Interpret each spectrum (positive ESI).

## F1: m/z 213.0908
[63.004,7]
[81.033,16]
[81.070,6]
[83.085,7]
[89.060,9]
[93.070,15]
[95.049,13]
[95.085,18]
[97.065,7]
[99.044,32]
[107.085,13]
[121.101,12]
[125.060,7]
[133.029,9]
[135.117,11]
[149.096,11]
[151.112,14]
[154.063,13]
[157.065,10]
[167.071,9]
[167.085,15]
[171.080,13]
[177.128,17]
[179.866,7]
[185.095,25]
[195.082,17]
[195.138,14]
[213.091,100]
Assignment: Ion formula C14H13O2+; adduct and structure open. (p = 0.97). tR 9.6 min.
Peaks: 81.033 = C5H5O+ | 81.070 = C6H9+ | 93.070 = C7H9+ | 95.049 = C6H7O+ | 97.065 = C6H9O+ | 99.044 = C5H7O2+ | 125.060 = C7H9O2+ | 133.029 = C8H5O2+ | 157.065 = C11H9O+ | 167.085 = C13H11+ | 171.080 = C12H11O+ | 185.095 = C13H13O+ | 195.082 = C14H11O+ | 213.091 = C14H13O2+ (precursor)

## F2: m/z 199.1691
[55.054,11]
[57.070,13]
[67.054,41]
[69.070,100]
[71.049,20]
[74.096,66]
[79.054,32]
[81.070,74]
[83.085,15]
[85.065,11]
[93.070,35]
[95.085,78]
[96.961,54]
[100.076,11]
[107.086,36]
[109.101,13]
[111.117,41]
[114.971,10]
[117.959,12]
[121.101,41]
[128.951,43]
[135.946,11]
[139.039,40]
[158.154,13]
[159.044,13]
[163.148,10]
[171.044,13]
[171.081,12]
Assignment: Likely formula C12H22O2 ([M+H]+, ion C12H23O2+). (p = 0.91). tR 9.8 min.
Peaks: 55.054 = C4H7+ | 57.070 = C4H9+ | 67.054 = C5H7+ | 69.070 = C5H9+ | 71.049 = C4H7O+ | 79.054 = C6H7+ | 81.070 = C6H9+ | 83.085 = C6H11+ | 85.065 = C5H9O+ | 93.070 = C7H9+ | 95.085 = C7H11+ | 107.086 = C8H11+ | 109.101 = C8H13+ | 111.117 = C8H15+ | 121.101 = C9H13+ | 163.148 = C12H19+

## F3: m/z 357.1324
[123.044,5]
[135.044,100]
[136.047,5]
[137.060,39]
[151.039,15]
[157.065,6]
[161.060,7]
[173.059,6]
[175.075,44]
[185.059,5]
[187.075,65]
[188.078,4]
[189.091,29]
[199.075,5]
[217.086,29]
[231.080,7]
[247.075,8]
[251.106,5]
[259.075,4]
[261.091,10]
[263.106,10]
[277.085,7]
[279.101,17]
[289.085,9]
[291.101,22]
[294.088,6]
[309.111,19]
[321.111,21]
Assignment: Likely formula C20H20O6 ([M+H]+, ion C20H21O6+). (p = 0.97). tR 9.6 min.
Peaks: 123.044 = C7H7O2+ | 135.044 = C8H7O2+ | 137.060 = C8H9O2+ | 151.039 = C8H7O3+ | 157.065 = C11H9O+ | 161.060 = C10H9O2+ | 173.059 = C11H9O2+ | 175.075 = C11H11O2+ | 185.059 = C12H9O2+ | 187.075 = C12H11O2+ | 189.091 = C12H13O2+ | 199.075 = C13H11O2+ | 217.086 = C13H13O3+ | 231.080 = C17H11O+ | 247.075 = C17H11O2+ | 251.106 = C17H15O2+ | 259.075 = C18H11O2+ | 261.091 = C18H13O2+ | 263.106 = C18H15O2+ | 277.085 = C18H13O3+ | 279.101 = C18H15O3+ | 289.085 = C19H13O3+ | 291.101 = C19H15O3+ | 309.111 = C19H17O4+ | 321.111 = C20H17O4+
Chance of each structure for C20H20O6 [M+H]+: Pluviatilol, COc1cc(C2OCC3C(c4ccc5c(c4)OCO5)OCC23)ccc1O 17% | COc1cc(C2OCC3(c4ccc5c(c4)OCO5)COCC23)ccc1O 4% | COc1ccc(C2OCC3C(c4ccc5c(c4)OCO5)OCC23)cc1O 4% | not listed 75%

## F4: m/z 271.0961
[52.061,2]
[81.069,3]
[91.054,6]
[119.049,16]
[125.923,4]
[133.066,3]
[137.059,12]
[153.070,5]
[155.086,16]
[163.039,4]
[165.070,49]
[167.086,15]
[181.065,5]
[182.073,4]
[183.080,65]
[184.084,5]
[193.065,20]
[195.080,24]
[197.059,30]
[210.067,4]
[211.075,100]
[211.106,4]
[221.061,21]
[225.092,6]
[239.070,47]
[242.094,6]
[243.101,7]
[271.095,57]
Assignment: Ion formula C16H15O4+; adduct and structure open. (p = 1.00). tR 9.6 min.
Peaks: 91.054 = C7H7+ | 119.049 = C8H7O+ | 137.059 = C8H9O2+ | 153.070 = C12H9+ | 155.086 = C12H11+ | 163.039 = C9H7O3+ | 165.070 = C13H9+ | 167.086 = C13H11+ | 181.065 = C13H9O+ | 183.080 = C13H11O+ | 193.065 = C14H9O+ | 195.080 = C14H11O+ | 197.059 = C13H9O2+ | 211.075 = C14H11O2+ | 221.061 = C15H9O2+ | 225.092 = C15H13O2+ | 239.070 = C15H11O3+ | 243.101 = C15H15O3+ | 271.095 = C16H15O4+ (precursor)

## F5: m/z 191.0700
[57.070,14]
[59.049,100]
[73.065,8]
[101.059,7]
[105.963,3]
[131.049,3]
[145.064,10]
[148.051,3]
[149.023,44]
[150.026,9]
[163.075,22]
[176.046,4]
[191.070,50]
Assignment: Ion formula C11H11O3+; adduct and structure open. (p = 0.97). tR 9.7 min.
Peaks: 59.049 = C3H7O+ | 145.064 = C10H9O+ | 149.023 = C8H5O3+ | 163.075 = C10H11O2+ | 191.070 = C11H11O3+ (precursor)

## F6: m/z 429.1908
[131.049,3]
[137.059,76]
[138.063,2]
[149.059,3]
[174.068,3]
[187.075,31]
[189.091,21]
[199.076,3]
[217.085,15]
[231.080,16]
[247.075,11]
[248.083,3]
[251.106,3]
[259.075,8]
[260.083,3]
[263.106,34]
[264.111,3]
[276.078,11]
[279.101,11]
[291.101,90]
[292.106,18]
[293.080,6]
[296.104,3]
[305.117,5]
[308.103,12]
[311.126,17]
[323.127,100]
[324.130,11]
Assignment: Likely formula C24H28O7 ([M+H]+, ion C24H29O7+). (p = 0.85). tR 9.7 min.
Peaks: 137.059 = C8H9O2+ | 187.075 = C12H11O2+ | 189.091 = C12H13O2+ | 217.085 = C13H13O3+ | 231.080 = C17H11O+ | 263.106 = C18H15O2+ | 279.101 = C18H15O3+ | 311.126 = C19H19O4+ | 323.127 = C20H19O4+

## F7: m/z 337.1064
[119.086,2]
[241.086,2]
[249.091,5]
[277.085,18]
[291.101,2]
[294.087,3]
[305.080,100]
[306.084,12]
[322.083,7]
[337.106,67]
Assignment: Ion formula C20H17O5+; adduct and structure open. (p = 1.00). tR 9.8 min.
Peaks: 249.091 = C17H13O2+ | 277.085 = C18H13O3+ | 305.080 = C19H13O4+ | 337.106 = C20H17O5+ (precursor)
Chance of each structure for C20H18O6 [M+H-H2O]+: 3-Hydroxyterphenyllin, COc1cc(-c2ccc(O)cc2)c(OC)c(O)c1-c1ccc(O)c(O)c1 17% | not listed 83%

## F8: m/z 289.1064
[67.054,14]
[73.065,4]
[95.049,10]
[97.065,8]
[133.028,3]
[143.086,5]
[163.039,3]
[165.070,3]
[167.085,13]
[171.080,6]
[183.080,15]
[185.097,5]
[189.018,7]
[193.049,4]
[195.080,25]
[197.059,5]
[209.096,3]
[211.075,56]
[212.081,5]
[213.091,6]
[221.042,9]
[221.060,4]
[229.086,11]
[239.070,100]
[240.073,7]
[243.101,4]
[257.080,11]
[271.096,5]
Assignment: Likely formula C16H16O5 ([M+H]+, ion C16H17O5+). (p = 0.94). tR 9.8 min.
Peaks: 67.054 = C5H7+ | 73.065 = C4H9O+ | 95.049 = C6H7O+ | 97.065 = C6H9O+ | 143.086 = C11H11+ | 167.085 = C13H11+ | 171.080 = C12H11O+ | 183.080 = C13H11O+ | 185.097 = C13H13O+ | 193.049 = C10H9O4+ | 195.080 = C14H11O+ | 197.059 = C13H9O2+ | 211.075 = C14H11O2+ | 213.091 = C14H13O2+ | 221.060 = C15H9O2+ | 229.086 = C14H13O3+ | 239.070 = C15H11O3+ | 243.101 = C15H15O3+ | 257.080 = C15H13O4+ | 271.096 = C16H15O4+

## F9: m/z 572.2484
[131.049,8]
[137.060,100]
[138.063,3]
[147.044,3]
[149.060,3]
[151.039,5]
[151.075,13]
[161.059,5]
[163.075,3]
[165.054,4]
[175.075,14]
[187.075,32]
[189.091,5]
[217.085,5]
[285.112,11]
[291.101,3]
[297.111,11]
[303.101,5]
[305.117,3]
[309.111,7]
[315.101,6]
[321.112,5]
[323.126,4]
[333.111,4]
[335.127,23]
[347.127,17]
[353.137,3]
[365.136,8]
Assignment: Likely formula C30H34O10 ([M+NH4]+, ion C30H38NO10+). (p = 0.99). tR 9.7 min.
Peaks: 131.049 = C9H7O+ | 137.060 = C8H9O2+ | 151.039 = C8H7O3+ | 151.075 = C9H11O2+ | 161.059 = C10H9O2+ | 165.054 = C9H9O3+ | 175.075 = C11H11O2+ | 187.075 = C12H11O2+ | 189.091 = C12H13O2+ | 217.085 = C13H13O3+ | 285.112 = C17H17O4+ | 297.111 = C18H17O4+ | 303.101 = C20H15O3+ | 309.111 = C19H17O4+ | 321.112 = C20H17O4+ | 323.126 = C20H19O4+ | 335.127 = C21H19O4+ | 347.127 = C22H19O4+ | 365.136 = C22H21O5+

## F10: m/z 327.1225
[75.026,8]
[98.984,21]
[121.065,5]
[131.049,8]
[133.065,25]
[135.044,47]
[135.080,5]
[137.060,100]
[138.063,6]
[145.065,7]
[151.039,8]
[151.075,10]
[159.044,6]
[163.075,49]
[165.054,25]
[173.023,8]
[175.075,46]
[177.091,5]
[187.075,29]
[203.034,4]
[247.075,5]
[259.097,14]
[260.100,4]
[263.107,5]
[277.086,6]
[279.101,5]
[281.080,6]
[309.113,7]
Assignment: Formula only (level 4): ion C19H19O5+; adduct uncertain. tR 9.6 min.
Peaks: 121.065 = C8H9O+ | 131.049 = C9H7O+ | 133.065 = C9H9O+ | 135.044 = C8H7O2+ | 135.080 = C9H11O+ | 137.060 = C8H9O2+ | 145.065 = C10H9O+ | 151.039 = C8H7O3+ | 151.075 = C9H11O2+ | 159.044 = C10H7O2+ | 163.075 = C10H11O2+ | 165.054 = C9H9O3+ | 175.075 = C11H11O2+ | 177.091 = C11H13O2+ | 187.075 = C12H11O2+ | 203.034 = C11H7O4+ | 247.075 = C17H11O2+ | 259.097 = C15H15O4+ | 263.107 = C18H15O2+ | 277.086 = C18H13O3+ | 279.101 = C18H15O3+ | 281.080 = C17H13O4+ | 309.113 = C19H17O4+

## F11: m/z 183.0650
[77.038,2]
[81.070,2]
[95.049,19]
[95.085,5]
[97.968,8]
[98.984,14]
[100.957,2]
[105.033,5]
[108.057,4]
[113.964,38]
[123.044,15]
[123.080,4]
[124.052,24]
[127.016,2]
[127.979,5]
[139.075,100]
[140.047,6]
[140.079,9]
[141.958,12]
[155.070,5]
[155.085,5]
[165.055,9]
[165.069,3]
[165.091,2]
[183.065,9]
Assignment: Likely formula C9H10O4 ([M+H]+, ion C9H11O4+). (p = 0.98). tR 9.8 min.
Peaks: 95.049 = C6H7O+ | 95.085 = C7H11+ | 105.033 = C7H5O+ | 123.044 = C7H7O2+ | 139.075 = C8H11O2+ | 155.070 = C8H11O3+ | 165.055 = C9H9O3+ | 183.065 = C9H11O4+ (precursor)

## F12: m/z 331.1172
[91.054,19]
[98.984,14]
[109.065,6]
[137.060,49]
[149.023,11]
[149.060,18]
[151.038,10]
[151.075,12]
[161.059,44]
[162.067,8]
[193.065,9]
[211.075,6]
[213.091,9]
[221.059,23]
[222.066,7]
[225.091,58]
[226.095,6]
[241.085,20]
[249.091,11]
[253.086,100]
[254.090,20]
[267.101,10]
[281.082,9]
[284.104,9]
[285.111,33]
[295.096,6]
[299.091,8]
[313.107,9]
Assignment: Likely formula C18H18O6 ([M+H]+, ion C18H19O6+). (p = 0.95). tR 9.7 min.
Peaks: 91.054 = C7H7+ | 109.065 = C7H9O+ | 137.060 = C8H9O2+ | 149.023 = C8H5O3+ | 149.060 = C9H9O2+ | 151.038 = C8H7O3+ | 151.075 = C9H11O2+ | 161.059 = C10H9O2+ | 193.065 = C14H9O+ | 211.075 = C14H11O2+ | 213.091 = C14H13O2+ | 221.059 = C15H9O2+ | 225.091 = C15H13O2+ | 241.085 = C15H13O3+ | 249.091 = C17H13O2+ | 253.086 = C16H13O3+ | 267.101 = C17H15O3+ | 281.082 = C17H13O4+ | 285.111 = C17H17O4+ | 295.096 = C18H15O4+ | 299.091 = C17H15O5+ | 313.107 = C18H17O5+
Chance of each structure for C18H18O6 [M+H]+: Ficusal, COc1cc(C2Oc3c(OC)cc(C=O)cc3C2CO)ccc1O 34% | COc1cc(O)cc(C2Oc3c(OC)cc(C=O)cc3C2CO)c1 5% | 3,4-bis(4-hydroxy-3-methoxyphenyl)oxolan-2-one, COc1cc(C2COC(=O)C2c2ccc(O)c(OC)c2)ccc1O 5% | not listed 56%

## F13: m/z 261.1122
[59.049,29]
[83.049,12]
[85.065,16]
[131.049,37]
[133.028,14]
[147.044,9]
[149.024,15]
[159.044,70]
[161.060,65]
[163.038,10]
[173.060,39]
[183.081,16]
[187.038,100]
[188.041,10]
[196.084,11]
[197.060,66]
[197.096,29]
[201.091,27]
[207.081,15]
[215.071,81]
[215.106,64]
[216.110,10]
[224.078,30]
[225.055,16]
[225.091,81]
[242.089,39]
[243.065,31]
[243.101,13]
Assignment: Ion formula C15H17O4+; adduct and structure open. (p = 1.00). tR 9.7 min.
Peaks: 59.049 = C3H7O+ | 83.049 = C5H7O+ | 85.065 = C5H9O+ | 131.049 = C9H7O+ | 133.028 = C8H5O2+ | 147.044 = C9H7O2+ | 149.024 = C8H5O3+ | 159.044 = C10H7O2+ | 161.060 = C10H9O2+ | 163.038 = C9H7O3+ | 173.060 = C11H9O2+ | 183.081 = C13H11O+ | 187.038 = C11H7O3+ | 197.060 = C13H9O2+ | 197.096 = C14H13O+ | 201.091 = C13H13O2+ | 207.081 = C15H11O+ | 215.071 = C13H11O3+ | 215.106 = C14H15O2+ | 225.091 = C15H13O2+ | 243.101 = C15H15O3+

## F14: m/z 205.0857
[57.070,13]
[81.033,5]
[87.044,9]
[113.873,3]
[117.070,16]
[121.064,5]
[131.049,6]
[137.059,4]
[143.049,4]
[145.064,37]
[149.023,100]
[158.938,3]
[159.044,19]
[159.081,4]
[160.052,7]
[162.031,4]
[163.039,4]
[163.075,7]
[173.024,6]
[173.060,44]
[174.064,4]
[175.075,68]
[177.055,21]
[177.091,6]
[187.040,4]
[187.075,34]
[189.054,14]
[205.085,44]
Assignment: Ion formula C12H13O3+; adduct and structure open. (p = 1.00). tR 9.7 min.
Peaks: 57.070 = C4H9+ | 81.033 = C5H5O+ | 87.044 = C4H7O2+ | 117.070 = C9H9+ | 121.064 = C8H9O+ | 131.049 = C9H7O+ | 143.049 = C10H7O+ | 145.064 = C10H9O+ | 149.023 = C8H5O3+ | 159.044 = C10H7O2+ | 159.081 = C11H11O+ | 163.075 = C10H11O2+ | 173.060 = C11H9O2+ | 175.075 = C11H11O2+ | 177.055 = C10H9O3+ | 177.091 = C11H13O2+ | 187.075 = C12H11O2+ | 189.054 = C11H9O3+ | 205.085 = C12H13O3+ (precursor)

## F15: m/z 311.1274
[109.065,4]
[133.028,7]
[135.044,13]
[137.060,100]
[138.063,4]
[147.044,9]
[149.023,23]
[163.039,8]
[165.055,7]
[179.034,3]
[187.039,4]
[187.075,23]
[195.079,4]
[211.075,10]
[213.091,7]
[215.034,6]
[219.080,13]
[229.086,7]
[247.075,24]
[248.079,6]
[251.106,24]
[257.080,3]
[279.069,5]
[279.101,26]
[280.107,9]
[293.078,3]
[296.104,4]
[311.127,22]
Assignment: Ion formula C19H19O4+; adduct and structure open. (p = 0.99). tR 9.7 min.
Peaks: 133.028 = C8H5O2+ | 135.044 = C8H7O2+ | 137.060 = C8H9O2+ | 147.044 = C9H7O2+ | 149.023 = C8H5O3+ | 163.039 = C9H7O3+ | 165.055 = C9H9O3+ | 187.075 = C12H11O2+ | 195.079 = C14H11O+ | 211.075 = C14H11O2+ | 213.091 = C14H13O2+ | 215.034 = C12H7O4+ | 219.080 = C16H11O+ | 229.086 = C14H13O3+ | 247.075 = C17H11O2+ | 251.106 = C17H15O2+ | 279.101 = C18H15O3+ | 311.127 = C19H19O4+ (precursor)

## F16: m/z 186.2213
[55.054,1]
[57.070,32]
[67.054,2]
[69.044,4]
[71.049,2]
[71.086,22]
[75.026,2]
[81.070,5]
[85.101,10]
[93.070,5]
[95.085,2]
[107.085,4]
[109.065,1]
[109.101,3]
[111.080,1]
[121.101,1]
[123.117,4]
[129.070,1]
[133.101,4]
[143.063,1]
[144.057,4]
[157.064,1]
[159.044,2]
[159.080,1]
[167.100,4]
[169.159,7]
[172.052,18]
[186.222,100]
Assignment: Ion formula C12H28N+; adduct and structure open. Likely class: Organonitrogen compounds. (p = 0.98). tR 9.6 min.
Peaks: 57.070 = C4H9+ | 71.086 = C5H11+ | 85.101 = C6H13+ | 186.222 = C12H28N+ (precursor)

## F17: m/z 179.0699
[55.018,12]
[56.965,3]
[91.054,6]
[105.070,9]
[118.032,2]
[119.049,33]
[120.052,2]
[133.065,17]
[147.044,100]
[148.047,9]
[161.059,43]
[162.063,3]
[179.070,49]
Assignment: Coniferyl aldehyde, C10H10O3, [M+H]+, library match (level 2). SMILES COc1cc(C=CC=O)ccc1O. Compound class: Benzenoids / Phenols. tR 9.7 min.
Peaks: 55.018 = C3H3O+ | 91.054 = C7H7+ benzyl/tropylium | 105.070 = C8H9+ | 119.049 = C8H7O+ | 133.065 = C9H9O+ | 147.044 = C9H7O2+ coumaroyl acylium | 161.059 = C10H9O2+ | 179.070 = C10H11O3+ (precursor)

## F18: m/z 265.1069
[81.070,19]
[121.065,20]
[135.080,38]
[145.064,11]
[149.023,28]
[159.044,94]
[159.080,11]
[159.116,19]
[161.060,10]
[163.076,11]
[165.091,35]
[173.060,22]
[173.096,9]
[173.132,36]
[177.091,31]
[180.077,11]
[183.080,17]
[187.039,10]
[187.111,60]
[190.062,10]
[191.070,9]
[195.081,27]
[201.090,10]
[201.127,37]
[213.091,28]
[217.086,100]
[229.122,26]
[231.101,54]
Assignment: Ion formula C14H17O5+; adduct and structure open. (p = 0.98). tR 9.7 min.
Peaks: 81.070 = C6H9+ | 121.065 = C8H9O+ | 135.080 = C9H11O+ | 145.064 = C10H9O+ | 149.023 = C8H5O3+ | 159.044 = C10H7O2+ | 159.080 = C11H11O+ | 159.116 = C12H15+ | 161.060 = C10H9O2+ | 163.076 = C10H11O2+ | 165.091 = C10H13O2+ | 173.060 = C11H9O2+ | 173.096 = C12H13O+ | 177.091 = C11H13O2+ | 183.080 = C13H11O+ | 187.039 = C11H7O3+ | 187.111 = C13H15O+ | 191.070 = C11H11O3+ | 201.090 = C13H13O2+ | 217.086 = C13H13O3+

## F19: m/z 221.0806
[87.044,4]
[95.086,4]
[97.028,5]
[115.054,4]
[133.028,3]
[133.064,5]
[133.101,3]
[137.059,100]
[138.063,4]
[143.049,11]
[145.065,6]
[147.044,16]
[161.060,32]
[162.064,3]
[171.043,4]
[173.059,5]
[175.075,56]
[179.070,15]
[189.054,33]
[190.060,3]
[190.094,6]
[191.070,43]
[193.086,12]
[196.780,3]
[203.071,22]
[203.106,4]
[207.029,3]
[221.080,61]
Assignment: Ion formula C12H13O4+; adduct and structure open. (p = 1.00). tR 9.7 min.
Peaks: 97.028 = C5H5O2+ | 115.054 = C9H7+ | 133.064 = C9H9O+ | 137.059 = C8H9O2+ | 143.049 = C10H7O+ | 145.065 = C10H9O+ | 147.044 = C9H7O2+ | 161.060 = C10H9O2+ | 173.059 = C11H9O2+ | 175.075 = C11H11O2+ | 179.070 = C10H11O3+ | 189.054 = C11H9O3+ | 191.070 = C11H11O3+ | 193.086 = C11H13O3+ | 203.071 = C12H11O3+ | 221.080 = C12H13O4+ (precursor)

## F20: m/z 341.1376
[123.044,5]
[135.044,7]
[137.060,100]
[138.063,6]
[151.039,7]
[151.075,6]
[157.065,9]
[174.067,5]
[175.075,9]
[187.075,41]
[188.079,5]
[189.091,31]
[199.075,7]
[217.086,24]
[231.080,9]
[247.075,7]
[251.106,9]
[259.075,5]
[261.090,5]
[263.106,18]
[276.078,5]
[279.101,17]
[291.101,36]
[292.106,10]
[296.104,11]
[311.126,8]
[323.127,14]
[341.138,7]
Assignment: Ion formula C20H21O5+; adduct and structure open. (p = 1.00). tR 9.7 min.
Peaks: 123.044 = C7H7O2+ | 135.044 = C8H7O2+ | 137.060 = C8H9O2+ | 151.039 = C8H7O3+ | 151.075 = C9H11O2+ | 157.065 = C11H9O+ | 175.075 = C11H11O2+ | 187.075 = C12H11O2+ | 189.091 = C12H13O2+ | 199.075 = C13H11O2+ | 217.086 = C13H13O3+ | 231.080 = C17H11O+ | 247.075 = C17H11O2+ | 251.106 = C17H15O2+ | 259.075 = C18H11O2+ | 261.090 = C18H13O2+ | 263.106 = C18H15O2+ | 279.101 = C18H15O3+ | 291.101 = C19H15O3+ | 311.126 = C19H19O4+ | 323.127 = C20H19O4+ | 341.138 = C20H21O5+ (precursor)

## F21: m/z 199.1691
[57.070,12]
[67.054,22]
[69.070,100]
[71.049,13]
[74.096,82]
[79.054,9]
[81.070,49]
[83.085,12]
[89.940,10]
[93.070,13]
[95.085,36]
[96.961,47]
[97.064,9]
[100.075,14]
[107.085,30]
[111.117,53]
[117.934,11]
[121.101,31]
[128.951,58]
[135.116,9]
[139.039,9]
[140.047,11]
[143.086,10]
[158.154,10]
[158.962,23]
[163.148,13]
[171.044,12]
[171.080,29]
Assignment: Ion formula C12H23O2+; adduct and structure open. (p = 0.91). tR 9.6 min.
Peaks: 57.070 = C4H9+ | 67.054 = C5H7+ | 69.070 = C5H9+ | 71.049 = C4H7O+ | 79.054 = C6H7+ | 81.070 = C6H9+ | 83.085 = C6H11+ | 93.070 = C7H9+ | 95.085 = C7H11+ | 97.064 = C6H9O+ | 107.085 = C8H11+ | 111.117 = C8H15+ | 121.101 = C9H13+ | 135.116 = C10H15+ | 163.148 = C12H19+

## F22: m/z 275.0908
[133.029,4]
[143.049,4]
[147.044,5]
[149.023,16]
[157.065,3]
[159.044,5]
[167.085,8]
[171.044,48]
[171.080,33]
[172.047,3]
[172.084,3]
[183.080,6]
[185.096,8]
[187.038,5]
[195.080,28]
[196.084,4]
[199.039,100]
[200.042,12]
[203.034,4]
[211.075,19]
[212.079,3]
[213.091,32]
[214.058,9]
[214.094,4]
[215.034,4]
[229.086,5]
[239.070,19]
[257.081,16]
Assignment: Likely formula C15H14O5 ([M+H]+, ion C15H15O5+). (p = 0.71). tR 9.6 min.
Peaks: 133.029 = C8H5O2+ | 143.049 = C10H7O+ | 147.044 = C9H7O2+ | 149.023 = C8H5O3+ | 159.044 = C10H7O2+ | 167.085 = C13H11+ | 171.044 = C11H7O2+ | 171.080 = C12H11O+ | 183.080 = C13H11O+ | 185.096 = C13H13O+ | 187.038 = C11H7O3+ | 195.080 = C14H11O+ | 199.039 = C12H7O3+ | 203.034 = C11H7O4+ | 211.075 = C14H11O2+ | 213.091 = C14H13O2+ | 215.034 = C12H7O4+ | 229.086 = C14H13O3+ | 239.070 = C15H11O3+ | 257.081 = C15H13O4+
Chance of each structure for C15H14O5 [M+H]+: CC1(C)OC2=C(C(=O)c3ccccc3C2=O)C(O)C1O 6% | Avicequinone a, CC(C)(O)C1OC2=C(C(=O)c3ccccc3C2=O)C1O 6% | not listed 88%

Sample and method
Listed for the study as a whole: Bacteria, Fungi
MS platform: Q Exactive Plus
Method: reverse phase LC-MS/MS, Q Exactive Plus
Material: wood shavings extract
Extract: 50% methanol soak
Data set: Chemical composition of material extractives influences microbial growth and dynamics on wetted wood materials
